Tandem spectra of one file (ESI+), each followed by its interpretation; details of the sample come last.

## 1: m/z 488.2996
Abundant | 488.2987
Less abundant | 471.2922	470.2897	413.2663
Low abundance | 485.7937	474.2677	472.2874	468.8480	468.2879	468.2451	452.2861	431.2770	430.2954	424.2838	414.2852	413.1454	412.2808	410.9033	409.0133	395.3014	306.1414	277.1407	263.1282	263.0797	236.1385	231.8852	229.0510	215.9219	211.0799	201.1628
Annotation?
Ion formula C26H43NNaO6+; adduct and structure open. Likely class: Steroids and steroid derivatives. Estimated probability 0.95. It comes off at 189 s.

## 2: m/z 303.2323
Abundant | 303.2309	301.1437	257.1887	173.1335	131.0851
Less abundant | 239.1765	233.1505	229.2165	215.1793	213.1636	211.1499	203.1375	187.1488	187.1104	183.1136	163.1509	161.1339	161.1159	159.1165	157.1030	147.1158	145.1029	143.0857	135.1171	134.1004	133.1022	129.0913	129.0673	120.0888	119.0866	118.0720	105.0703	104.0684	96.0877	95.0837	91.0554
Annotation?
Ion formula C20H31O2+; adduct and structure open. Estimated probability 0.98. It comes off at 418 s.

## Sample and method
Sample origin: Cyanobacteria
Instrument: maXis
Preparation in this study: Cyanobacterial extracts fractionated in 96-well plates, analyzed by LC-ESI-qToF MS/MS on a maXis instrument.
Method: LC-ESI-qToF MS/MS, maXis
Project: Cyanobacteria
MassIVE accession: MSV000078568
